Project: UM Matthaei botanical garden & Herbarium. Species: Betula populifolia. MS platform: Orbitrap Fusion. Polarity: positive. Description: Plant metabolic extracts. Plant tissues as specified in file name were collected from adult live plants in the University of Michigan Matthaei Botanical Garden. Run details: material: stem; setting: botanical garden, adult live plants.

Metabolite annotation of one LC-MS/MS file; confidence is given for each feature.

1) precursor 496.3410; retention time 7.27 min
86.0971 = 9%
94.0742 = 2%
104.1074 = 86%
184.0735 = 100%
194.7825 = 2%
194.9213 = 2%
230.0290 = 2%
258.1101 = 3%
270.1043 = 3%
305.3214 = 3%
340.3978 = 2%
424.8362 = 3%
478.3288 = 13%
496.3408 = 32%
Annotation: Level 3: LPC 16:0 | C24H50NO7P | [M+H]+.
Annotated peaks: 496.3408 C24H51NO7P+ precursor; 478.3288 C24H49NO6P+ (H2O lost); 184.0735 C5H15NO4P+; 104.1074 C5H14NO+; 86.0971 C5H12N+

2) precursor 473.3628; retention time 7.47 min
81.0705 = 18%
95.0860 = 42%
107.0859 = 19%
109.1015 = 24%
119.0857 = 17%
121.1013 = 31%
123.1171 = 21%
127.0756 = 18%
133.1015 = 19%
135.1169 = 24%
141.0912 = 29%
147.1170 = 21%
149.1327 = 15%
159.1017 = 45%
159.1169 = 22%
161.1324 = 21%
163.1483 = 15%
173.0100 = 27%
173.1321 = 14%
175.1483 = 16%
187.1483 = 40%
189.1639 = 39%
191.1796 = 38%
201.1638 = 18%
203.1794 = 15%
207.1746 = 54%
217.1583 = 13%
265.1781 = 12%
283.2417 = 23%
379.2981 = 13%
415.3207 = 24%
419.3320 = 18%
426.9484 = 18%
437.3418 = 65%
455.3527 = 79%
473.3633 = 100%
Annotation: Ion formula C30H49O4+; adduct and structure open.
Annotated peaks: 473.3633 C30H49O4+ precursor; 455.3527 C30H47O3+ (H2O lost); 437.3418 C30H45O2+ (2 H2O lost); 419.3320 C30H43O+ (3 H2O lost); 415.3207 C27H43O3+ (C3H6O lost); 379.2981 C27H39O+ (C3H10O3 lost); 283.2417 C21H31+; 217.1583 C15H21O+; 207.1746 C14H23O+; 203.1794 C15H23+; 201.1638 C15H21+; 191.1796 C14H23+; 189.1639 C14H21+; 187.1483 C14H19+; 175.1483 C13H19+; 173.1321 C13H17+; 163.1483 C12H19+; 161.1324 C12H17+; 159.1169 C12H15+; 159.1017 C8H15O3+; 149.1327 C11H17+; 147.1170 C11H15+; 141.0912 C8H13O2+; 135.1169 C10H15+; 133.1015 C10H13+; 127.0756 C7H11O2+; 123.1171 C9H15+; 121.1013 C9H13+; 119.0857 C9H11+; 109.1015 C8H13+; 107.0859 C8H11+; 95.0860 C7H11+; 81.0705 C6H9+

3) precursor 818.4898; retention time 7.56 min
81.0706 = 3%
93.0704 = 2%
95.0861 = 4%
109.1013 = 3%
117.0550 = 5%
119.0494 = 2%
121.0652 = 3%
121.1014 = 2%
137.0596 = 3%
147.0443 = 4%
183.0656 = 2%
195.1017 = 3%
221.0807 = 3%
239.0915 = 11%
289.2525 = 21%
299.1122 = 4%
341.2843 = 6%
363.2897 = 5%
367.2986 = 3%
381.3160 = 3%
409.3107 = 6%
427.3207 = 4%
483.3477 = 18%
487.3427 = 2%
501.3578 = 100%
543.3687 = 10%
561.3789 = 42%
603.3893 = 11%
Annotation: C41H72NO15+; most likely C41H68O15 as [M+NH4]+. No structure assigned.
Annotated peaks: 561.3789 C33H53O7+; 501.3578 C31H49O5+; 427.3207 C28H43O3+; 409.3107 C28H41O2+; 363.2897 C23H39O3+; 341.2843 C24H37O+; 289.2525 C20H33O+; 239.0915 C12H15O5+; 147.0443 C9H7O2+; 117.0550 C5H9O3+
